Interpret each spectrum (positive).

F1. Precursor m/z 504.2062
{153.055, 82} "C8H9O3+"; {185.081, 67} "C9H13O4+"; {197.081, 999} "C10H13O4+"; {198.085, 102}; {293.139, 451} "C16H21O5+"; {294.142, 95}
Result: C22H34NO12+; most likely C22H30O12 as [M+NH4]+. No structure assigned. Retention 8.5 min.

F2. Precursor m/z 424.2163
{67.054, 146} "C5H7+"; {79.054, 148} "C6H7+"; {81.070, 141} "C6H9+"; {93.070, 326} "C7H9+"; {99.080, 180} "C6H11O+"; {107.086, 187} "C8H11+"; {111.044, 196} "C6H7O2+"; {141.018, 273} "C6H5O4+"; {149.133, 999} "C11H17+"; {167.144, 225} "C11H19O+"; {177.126, 166} "C12H17O+"; {195.138, 836} "C12H19O2+"; {213.149, 283} "C12H21O3+"; {231.159, 496} "C12H23O4+ (loss of C6H11NO6)"
Result: C18H34NO10+; most likely C18H30O10 as [M+NH4]+. No structure assigned. Retention 8.5 min.

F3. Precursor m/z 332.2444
{57.034, 43} "C3H5O+"; {60.080, 106} "C3H10N+"; {69.070, 72} "C5H9+"; {85.028, 999} "C4H5O2+"; {86.031, 45}; {255.158, 100} "C14H23O4+ (loss of C3H11NO)"; {330.227, 64}; {332.244, 651} "C17H34NO5+ precursor"
Result: Level 3: CAR 10:0;O | C17H33NO5 | [M+H]+. Retention 8.9 min.

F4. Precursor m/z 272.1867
{55.054, 102} "C4H7+"; {60.081, 52} "C3H10N+"; {85.028, 999} "C4H5O2+ (loss of C10H21NO2)"; {111.080, 128} "C7H11O+ (loss of C7H15NO3)"; {129.091, 86} "C7H13O2+ (loss of C7H13NO2)"; {213.113, 102} "C11H17O4+ (loss of C3H9N)"; {272.186, 54} "C14H26NO4+ precursor"
Result: CAR 7:1, C14H25NO4, [M+H]+; acylcarnitine by its class-specific fragments. Retention 9.0 min.

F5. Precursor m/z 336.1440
{60.080, 51} "C3H10N+"; {85.028, 999} "C4H5O2+"; {91.054, 56} "C7H7+"; {97.028, 41} "C5H5O2+"; {125.023, 260} "C6H5O3+"; {175.039, 109} "C10H7O3+ (loss of C7H15NO3)"; {193.050, 103} "C10H9O4+ (loss of C7H13NO2)"; {277.071, 140} "C14H13O6+ (loss of C3H9N)"; {336.145, 242} "C17H22NO6+ precursor"
Result: Ion formula C17H22NO6+; adduct and structure open. Retention 9.0 min.

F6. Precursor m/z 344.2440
{57.033, 60} "C3H5O+"; {60.081, 121} "C3H10N+"; {67.054, 74} "C5H7+"; {69.070, 45} "C5H9+"; {81.070, 104} "C6H9+"; {85.028, 999} "C4H5O2+"; {86.097, 50} "C5H12N+"; {95.086, 98} "C7H11+"; {121.101, 48} "C9H13+"; {123.117, 75} "C9H15+"; {144.101, 55} "C7H14NO2+"; {267.159, 45} "C15H23O4+ (loss of C3H11NO)"; {342.228, 95}; {344.244, 599} "C18H34NO5+ precursor"
Result: acylcarnitine; CAR 11:1;O; C18H33NO5; [M+H]+. Retention 9.1 min.

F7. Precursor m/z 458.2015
{85.029, 44} "C4H5O2+"; {113.023, 44} "C5H5O3+"; {141.018, 120} "C6H5O4+"; {151.076, 999} "C9H11O2+"; {152.079, 83}; {247.133, 180} "C15H19O3+"; {248.137, 45}; {265.143, 334} "C15H21O4+ (loss of C6H11NO6)"; {266.147, 43}; {458.202, 96} "C21H32NO10+ precursor"
Result: C21H32NO10+; most likely C21H28O10 as [M+NH4]+. No structure assigned. Class: Organooxygen compounds. Retention 9.2 min.
Candidates for C21H28O10 [M+NH4]+, with the chance of each: 0.39 gamma-CEHC glucuronide, Cc1c(OC2OC(C(=O)O)C(O)C(O)C2O)cc2c(c1C)OC(C)(CCC(=O)O)CC2; 0.61 none of these

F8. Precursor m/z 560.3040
{141.018, 147} "C6H5O4+"; {159.028, 61} "C6H7O5+"; {253.195, 115} "C19H25+"; {271.206, 154} "C19H27O+"; {283.204, 72} "C20H27O+"; {295.205, 170} "C21H27O+"; {313.217, 426}; {314.219, 96}; {331.227, 999} "C21H31O3+"; {332.230, 201}; {349.237, 503} "C21H33O4+"; {350.242, 76}; {367.248, 92} "C21H35O5+ (loss of C6H11NO6)"; {507.259, 86} "C27H39O9+ (loss of 2 H2O + NH3)"
Result: C27H46NO11+; most likely C27H42O11 as [M+NH4]+. No structure assigned. Class: Steroids and steroid derivatives. Retention 9.6 min.
Candidates for C27H42O11 [M+NH4]+, with the chance of each: 0.16 Cortolone-3-glucuronide, CC12CC(OC3OC(C(=O)O)C(O)C(O)C3O)CCC1CCC1C2C(=O)CC2(C)C1CCC2(O)C(O)CO; 0.09 CC12CCC(OC3OC(C(=O)O)C(O)C(O)C3O)CC1CCC1C2C(=O)CC2(C)C1CCC2(O)C(O)CO; 0.08 CC12CCC(O)CC1CCC1C2C(O)CC2(C)C1CCC2(O)C(=O)COC1OC(C(=O)O)C(O)C(O)C1O; 0.67 none of these

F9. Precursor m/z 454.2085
{85.028, 54} "C4H5O2+"; {86.097, 669} "C5H12N+"; {107.049, 56} "C7H7O+"; {135.043, 59} "C8H7O2+"; {149.060, 57} "C9H9O2+"; {168.138, 57} "C10H18NO+"; {259.096, 44} "C15H15O4+ (loss of C7H17NO5)"; {277.104, 59}; {278.176, 999} "C16H24NO3+ (loss of C6H8O6)"; {279.178, 178}
Result: C22H32NO9+; most likely C22H31NO9 as [M+H]+. No structure assigned. Class: Organooxygen compounds. Retention 9.8 min.
Candidates for C22H31NO9 [M+H]+, with the chance of each: 0.12 O=C(O)C1OC(Oc2cc(CCCCC(=O)N3CCCCC3)ccc2O)C(O)C(O)C1O (in silico); 0.10 O=C(O)C1OC(Oc2ccc(CCCCC(=O)N3CCCCC3)cc2O)C(O)C(O)C1O (in silico); 0.78 none of these

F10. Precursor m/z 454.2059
{86.096, 670} "C5H12N+"; {112.076, 54} "C6H10NO+"; {149.060, 52} "C9H9O2+"; {168.139, 49} "C10H18NO+"; {278.175, 999} "C16H24NO3+ (loss of C6H8O6)"; {279.178, 175}
Result: C22H32NO9+; most likely C22H31NO9 as [M+H]+. No structure assigned. Class: Organooxygen compounds. Retention 9.8 min.
Candidates for C22H31NO9 [M+H]+, with the chance of each: 0.12 O=C(O)C1OC(Oc2cc(CCCCC(=O)N3CCCCC3)ccc2O)C(O)C(O)C1O (in silico); 0.10 O=C(O)C1OC(Oc2ccc(CCCCC(=O)N3CCCCC3)cc2O)C(O)C(O)C1O (in silico); 0.78 none of these

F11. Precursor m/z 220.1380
{55.018, 80} "C3H3O+ (loss of C7H19NOS)"; {55.054, 999} "C4H7+ (loss of C6H15NO2S)"; {61.011, 392} "C2H5S+ (loss of C8H17NO2)"; {67.054, 78} "C5H7+ (loss of C5H15NO2S)"; {69.069, 92} "C5H9+ (loss of C5H13NO2S)"; {79.054, 80} "C6H7+ (loss of C4H15NO2S)"; {81.070, 83} "C6H9+ (loss of C4H13NO2S)"; {83.085, 375} "C6H11+ (loss of C4H11NO2S)"; {97.101, 767} "C7H13+ (loss of C3H9NO2S)"; {107.086, 93} "C8H11+ (loss of C2H11NO2S)"; {125.096, 682} "C8H13O+ (loss of C2H9NOS)"; {126.100, 57}; {143.107, 137} "C8H15O2+ (loss of C2H7NS)"; {203.109, 68} "C10H19O2S+ (loss of NH3)"
Result: Ion formula C10H22NO2S+; adduct and structure open. Retention 9.9 min.

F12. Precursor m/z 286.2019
{55.054, 123} "C4H7+"; {69.070, 42} "C5H9+"; {71.085, 43} "C5H11+"; {81.069, 55} "C6H9+"; {84.044, 45} "C4H6NO+"; {85.028, 999} "C4H5O2+"; {86.032, 45}; {91.055, 46} "C7H7+ (loss of C8H21NO4)"; {95.085, 41} "C7H11+ (loss of C8H17NO4)"; {97.102, 81} "C7H13+ (loss of C8H15NO4)"; {125.095, 59} "C8H13O+ (loss of C7H15NO3)"; {130.050, 57} "C5H8NO3+ (loss of C10H20O)"; {227.127, 101} "C12H19O4+ (loss of C3H9N)"; {286.202, 269} "C15H28NO4+ precursor"
Result: Ion formula C15H28NO4+; adduct and structure open. Class: Fatty Acyls. Retention 10.0 min.

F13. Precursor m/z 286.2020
{55.054, 117} "C4H7+"; {60.081, 46} "C3H10N+"; {85.029, 999} "C4H5O2+"; {86.033, 46}; {97.101, 85} "C7H13+ (loss of C8H15NO4)"; {125.097, 56} "C8H13O+ (loss of C7H15NO3)"; {227.127, 87} "C12H19O4+ (loss of C3H9N)"; {286.201, 256} "C15H28NO4+ precursor"
Result: acylcarnitine; CAR 8:1; C15H27NO4; [M+H]+. Double-bond position and branching are not determined. Retention 10.1 min.

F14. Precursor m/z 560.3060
{113.023, 160} "C5H5O3+"; {141.018, 233} "C6H5O4+"; {159.029, 139} "C6H7O5+"; {253.196, 196} "C19H25+"; {277.195, 128} "C21H25+"; {283.205, 169} "C20H27O+"; {295.206, 390} "C21H27O+"; {301.217, 274} "C20H29O2+"; {313.216, 760}; {314.221, 200}; {331.226, 999} "C21H31O3+"; {332.230, 196}; {349.238, 508} "C21H33O4+"; {560.305, 281} "C27H46NO11+ precursor"
Result: C27H46NO11+; most likely C27H42O11 as [M+NH4]+. No structure assigned. Class: Steroids and steroid derivatives. Retention 10.3 min.
Candidates for C27H42O11 [M+NH4]+, with the chance of each: 0.12 Cortolone-3-glucuronide, CC12CC(OC3OC(C(=O)O)C(O)C(O)C3O)CCC1CCC1C2C(=O)CC2(C)C1CCC2(O)C(O)CO; 0.09 CC12CCC(OC3OC(C(=O)O)C(O)C(O)C3O)CC1CCC1C2C(=O)CC2(C)C1CCC2(O)C(O)CO; 0.08 CC12CCC(O)CC1CCC1C2C(O)CC2(C)C1CCC2(O)C(=O)COC1OC(C(=O)O)C(O)C(O)C1O; 0.71 none of these

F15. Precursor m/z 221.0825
{91.054, 203} "C7H7+ (loss of C5H6O4)"; {105.034, 73} "C7H5O+ (loss of C5H8O3)"; {105.070, 98} "C8H9+ (loss of C4H4O4)"; {115.054, 999} "C9H7+ (loss of C3H6O4)"; {116.057, 97}; {123.044, 48} "C7H7O2+ (loss of C5H6O2)"; {127.054, 95} "C10H7+ (loss of C2H6O4)"; {143.049, 316} "C10H7O+ (loss of C2H6O3)"; {145.065, 42} "C10H9O+ (loss of C2H4O3)"; {155.060, 65}; {161.060, 734} "C10H9O2+ (loss of C2H4O2)"; {162.063, 122}; {173.060, 380} "C11H9O2+ (loss of CH4O2)"; {174.064, 48}
Result: Ion formula C12H13O4+; adduct and structure open. Retention 10.3 min.

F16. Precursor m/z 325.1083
{79.054, 63} "C6H7+"; {123.044, 707} "C7H7O2+"; {129.070, 105} "C10H9+ (loss of C9H8O5)"; {135.044, 999} "C8H7O2+ (loss of C11H10O3)"; {136.047, 87}; {173.060, 159} "C11H9O2+ (loss of C8H8O3)"; {185.059, 118} "C12H9O2+ (loss of C7H8O3)"; {197.059, 73} "C13H9O2+ (loss of C6H8O3)"; {203.086, 124} "C16H11+ (loss of C3H6O5)"; {231.081, 58} "C17H11O+ (loss of C2H6O4)"; {255.064, 83} "C15H11O4+ (loss of C4H6O)"; {277.087, 90} "C18H13O3+ (loss of CH4O2)"; {289.087, 84} "C19H13O3+ (loss of 2 H2O)"; {307.096, 97} "C19H15O4+ (loss of H2O)"
Result: Ion formula C19H17O5+; adduct and structure open. Retention 10.3 min.

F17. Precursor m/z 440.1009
{123.044, 999} "C7H7O2+"; {131.049, 208} "C9H7O+"; {135.044, 869} "C8H7O2+"; {151.039, 140} "C8H7O3+"; {157.065, 125} "C11H9O+"; {161.060, 210} "C10H9O2+"; {173.060, 174} "C11H9O2+"; {187.076, 263} "C12H11O2+"; {203.001, 763} "C7H7O5S+"; {263.089, 131} "C18H15S+ (loss of CH7NO9)"; {301.039, 98} "C12H13O7S+ (loss of C7H9NO2)"; {375.054, 178} "C18H15O7S+ (loss of CH7NO2)"; {405.064, 360} "C19H17O8S+ (loss of H2O + NH3)"; {406.065, 97}
Result: C19H22NO9S+; most likely C19H18O9S as [M+NH4]+. No structure assigned. Class: Furanoid lignans. Retention 10.4 min.
Candidates for C19H18O9S [M+NH4]+, with the chance of each: 0.06 O=S(=O)(O)Oc1ccc(C2OCC3C(c4ccc5c(c4)OCO5)OCC23)cc1O (in silico); 0.05 O=S(=O)(O)Oc1cc(C2OCC3C(c4ccc5c(c4)OCO5)OCC23)ccc1O (in silico); 0.89 none of these

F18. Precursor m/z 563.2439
{199.021, 119} "C6H8NaO6+"; {387.214, 368} "C21H32NaO5+ (loss of C6H8O6)"; {388.219, 68}; {405.224, 34}; {563.246, 999} "C27H40NaO11+ precursor"
Result: C27H40NaO11+; most likely C27H40O11 as [M+Na]+. No structure assigned. Retention 10.5 min.
Candidates for C27H40O11 [M+Na]+, with the chance of each: 0.17 Tetrahydroaldosterone-3-glucuronide, CC12CCC(OC3OC(C(=O)O)C(O)C(O)C3O)CC1CCC1C2C2CC3(C(O)O2)C(C(=O)CO)CCC13; 0.12 CC12CCC(O)CC1CCC1C2C(=O)CC2(C)C1CCC2(O)C(=O)COC1OC(C(=O)O)C(O)C(O)C1O; 0.71 none of these

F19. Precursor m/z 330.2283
{55.054, 92} "C4H7+"; {59.049, 68} "C3H7O+"; {60.081, 169} "C3H10N+"; {67.054, 686} "C5H7+"; {81.070, 97} "C6H9+"; {83.086, 93} "C6H11+"; {85.028, 390} "C4H5O2+"; {109.101, 922} "C8H13+"; {110.103, 87}; {127.112, 483} "C8H15O+"; {128.116, 52}; {144.103, 70} "C7H14NO2+ (loss of C10H18O3)"; {271.154, 52} "C14H23O5+ (loss of C3H9N)"; {330.227, 999} "C17H32NO5+ precursor"
Result: Fragments are those of a acylcarnitine. Mass fits CAR 10:1;O, C17H31NO5, as [M+H]+. The places of the oxygens and of any double bond are not determined. Retention 10.8 min.

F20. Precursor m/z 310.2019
{60.080, 53} "C3H10N+"; {79.055, 54} "C6H7+"; {81.070, 84} "C6H9+"; {85.028, 999} "C4H5O2+"; {91.054, 42} "C7H7+"; {93.070, 124} "C7H9+"; {105.070, 42} "C8H9+"; {121.101, 45} "C9H13+ (loss of C8H15NO4)"; {157.050, 45} "C7H9O4+ (loss of C10H19N)"; {310.202, 221} "C17H28NO4+ precursor"
Result: CAR 10:3, C17H27NO4, [M+H]+; acylcarnitine by its class-specific fragments. Double-bond position and branching are not determined. Retention 11.0 min.

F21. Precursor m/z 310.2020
{60.081, 78} "C3H10N+"; {79.054, 63} "C6H7+"; {81.070, 98} "C6H9+"; {85.028, 999} "C4H5O2+"; {86.032, 47}; {93.070, 50} "C7H9+"; {103.039, 42} "C4H7O3+"; {105.070, 65} "C8H9+"; {107.086, 46} "C8H11+"; {121.101, 119} "C9H13+ (loss of C8H15NO4)"; {144.102, 45} "C7H14NO2+ (loss of C10H14O2)"; {149.096, 54} "C10H13O+ (loss of C7H15NO3)"; {157.050, 134} "C7H9O4+ (loss of C10H19N)"; {310.202, 170} "C17H28NO4+ precursor"
Result: Lipid: CAR 10:3 (C17H27NO4, [M+H]+). Double-bond position and branching are not determined. Retention 11.2 min.

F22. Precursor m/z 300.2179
{55.054, 51} "C4H7+"; {60.081, 105} "C3H10N+"; {69.070, 219} "C5H9+"; {84.044, 133} "C4H6NO+"; {85.028, 999} "C4H5O2+"; {86.033, 43}; {111.117, 78} "C8H15+ (loss of C8H15NO4)"; {130.050, 161} "C5H8NO3+ (loss of C11H22O)"; {139.112, 69} "C9H15O+ (loss of C7H15NO3)"; {147.077, 46}; {241.145, 97} "C13H21O4+ (loss of C3H9N)"; {300.217, 244} "C16H30NO4+ precursor"
Result: CAR 9:1, C16H29NO4, [M+H]+; acylcarnitine by its class-specific fragments. Double-bond position and branching are not determined. Retention 11.3 min.

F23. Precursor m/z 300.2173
{60.081, 71} "C3H10N+"; {69.070, 174} "C5H9+"; {85.028, 999} "C4H5O2+"; {86.032, 52}; {111.117, 82} "C8H15+ (loss of C8H15NO4)"; {130.050, 43} "C5H8NO3+ (loss of C11H22O)"; {139.112, 95} "C9H15O+ (loss of C7H15NO3)"; {241.144, 87} "C13H21O4+ (loss of C3H9N)"; {300.217, 201} "C16H30NO4+ precursor"
Result: Fragments are those of a acylcarnitine. Mass fits CAR 9:1, C16H29NO4, as [M+H]+. The chain is known only by its carbons and double bonds. Retention 11.4 min.

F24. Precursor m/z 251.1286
{56.964, 50}; {57.069, 99} "C4H9+ (loss of C10H10O4)"; {65.039, 56} "C5H5+ (loss of C9H14O4)"; {79.053, 72} "C6H7+ (loss of C8H12O4)"; {85.028, 276} "C4H5O2+ (loss of C10H14O2)"; {93.033, 69} "C6H5O+ (loss of C8H14O3)"; {121.028, 91} "C7H5O2+ (loss of C7H14O2)"; {135.044, 178} "C8H7O2+ (loss of C6H12O2)"; {139.040, 170} "C7H7O3+ (loss of C7H12O)"; {153.054, 193} "C8H9O3+ (loss of C6H10O)"; {209.118, 999} "C12H17O3+ (loss of C2H2O)"; {210.121, 205}
Result: Ion formula C14H19O4+; adduct and structure open. Retention 11.8 min.
Candidates, with the chance of each: 0.12 CCCCCc1oc(CCC(=O)O)c(C(=O)O)c1C as [M+H-H2O]+; 0.10 (7-methoxy-2,2-dimethyl-3,4-dihydrochromen-6-yl) acetate, COc1cc2c(cc1OC(C)=O)CCC(C)(C)O2 as [M+H]+; 0.78 none of these

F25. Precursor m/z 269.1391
{57.070, 81} "C4H9+"; {121.029, 54} "C7H5O2+ (loss of C7H16O3)"; {135.044, 173} "C8H7O2+ (loss of C6H14O3)"; {139.039, 166} "C7H7O3+ (loss of C7H14O2)"; {153.055, 139} "C8H9O3+ (loss of C6H12O2)"; {209.117, 999} "C12H17O3+ (loss of C2H4O2)"; {210.121, 146}
Result: C14H21O5+; most likely C14H20O5 as [M+H]+. No structure assigned. Retention 11.8 min.
Candidates for C14H20O5 [M+H]+, with the chance of each: 0.41 CCCCCc1oc(CCC(=O)O)c(C(=O)O)c1C; 0.59 none of these

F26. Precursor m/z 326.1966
{60.081, 42} "C3H10N+"; {85.028, 999} "C4H5O2+"; {165.091, 270} "C10H13O2+ (loss of C7H15NO3)"; {183.101, 304} "C10H15O3+ (loss of C7H13NO2)"; {267.123, 169} "C14H19O5+ (loss of C3H9N)"; {326.196, 273} "C17H28NO5+ precursor"
Result: Fragments are those of a acylcarnitine. Mass fits CAR 10:3;O, C17H27NO5, as [M+H]+. Retention 12.1 min.

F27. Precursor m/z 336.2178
{60.081, 68} "C3H10N+"; {79.054, 58} "C6H7+"; {81.070, 62} "C6H9+"; {85.028, 999} "C4H5O2+"; {86.032, 52}; {91.054, 74} "C7H7+"; {93.070, 48} "C7H9+"; {95.086, 42} "C7H11+"; {105.070, 91} "C8H9+"; {119.085, 55} "C9H11+"; {147.117, 133} "C11H15+ (loss of C8H15NO4)"; {277.144, 91} "C16H21O4+ (loss of C3H9N)"; {299.235, 87}; {336.217, 406} "C19H30NO4+ precursor"
Result: Ion formula C19H30NO4+; adduct and structure open. Class: Fatty Acyls. Retention 12.1 min.

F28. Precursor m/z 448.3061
{95.085, 96} "C7H11+"; {107.086, 115} "C8H11+"; {109.101, 117} "C8H13+"; {121.101, 88} "C9H13+"; {145.101, 372} "C11H13+"; {147.117, 107} "C11H15+"; {149.132, 161} "C11H17+"; {199.148, 96} "C15H19+"; {309.258, 358} "C23H33+ (loss of C3H9NO5)"; {337.253, 106} "C24H33O+ (loss of C2H9NO4)"; {355.263, 319} "C24H35O2+ (loss of C2H7NO3)"; {373.274, 168} "C24H37O3+ (loss of C2H5NO2)"; {430.295, 235} "C26H40NO4+ (loss of H2O)"; {448.306, 999} "C26H42NO5+ precursor"
Result: Ion formula C26H42NO5+; adduct and structure open. Class: Steroids and steroid derivatives. Retention 12.3 min.

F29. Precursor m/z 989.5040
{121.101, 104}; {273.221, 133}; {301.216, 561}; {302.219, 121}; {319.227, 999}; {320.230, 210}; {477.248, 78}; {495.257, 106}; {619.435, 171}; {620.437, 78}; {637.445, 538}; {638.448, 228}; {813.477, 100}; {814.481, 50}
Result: No confident match or formula. Retention 12.3 min.

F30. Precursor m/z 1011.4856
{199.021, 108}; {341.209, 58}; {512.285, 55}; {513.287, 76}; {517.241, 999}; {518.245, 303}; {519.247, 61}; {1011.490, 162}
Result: Unassigned. Retention 12.3 min.

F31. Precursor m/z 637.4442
{107.085, 54} "C8H11+"; {109.100, 46} "C8H13+"; {121.101, 202} "C9H13+"; {133.101, 51} "C10H13+"; {147.117, 51} "C11H15+"; {255.210, 100} "C19H27+"; {273.221, 277} "C19H29O+"; {274.226, 57}; {301.216, 336} "C20H29O2+"; {302.219, 88}; {319.227, 999} "C20H31O3+"; {320.231, 218}; {619.436, 64} "C40H59O5+ (loss of H2O)"; {637.449, 45} "C40H61O6+ precursor"
Result: Ion formula C40H61O6+; adduct and structure open. Retention 12.3 min.

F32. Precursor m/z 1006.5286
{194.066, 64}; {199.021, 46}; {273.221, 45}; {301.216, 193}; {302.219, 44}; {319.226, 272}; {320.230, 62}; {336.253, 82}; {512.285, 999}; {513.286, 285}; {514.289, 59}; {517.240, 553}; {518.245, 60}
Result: Unknown. Retention 12.3 min.

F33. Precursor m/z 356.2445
{55.054, 88} "C4H7+"; {60.080, 123} "C3H10N+"; {67.054, 193} "C5H7+"; {69.070, 243} "C5H9+"; {79.054, 129} "C6H7+"; {81.069, 84} "C6H9+"; {85.028, 247} "C4H5O2+"; {93.070, 257} "C7H9+"; {97.064, 101} "C6H9O+"; {107.085, 138} "C8H11+"; {135.117, 199} "C10H15+"; {153.128, 201} "C10H17O+"; {354.228, 70}; {356.243, 999} "C19H34NO5+ precursor"
Result: Fragments are those of a acylcarnitine. Mass fits CAR 12:2;O, C19H33NO5, as [M+H]+. Retention 12.7 min.

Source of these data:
Source: Homo sapiens
Instrument: impact II
Study design: Comparison of full-scan, data-dependent and data-independent acquisition modes in untargeted LC-MS metabolomics. A standard mixture of 134 endogenous metabolites and a human urine sample were analysed at high and low amounts. These runs are reversed-phase positive mode DDA.
Material: urine
Dose: High concentration
Method: reversed-phase, positive mode
Study: MetaboLights MTBLS1572 - GNPS Comparison of Full-Scan, Data-Dependent, and Data-Independent Acquisition Modes in Liquid Chromatography-Mass Spectrometry Based Untargeted Metabolomics.
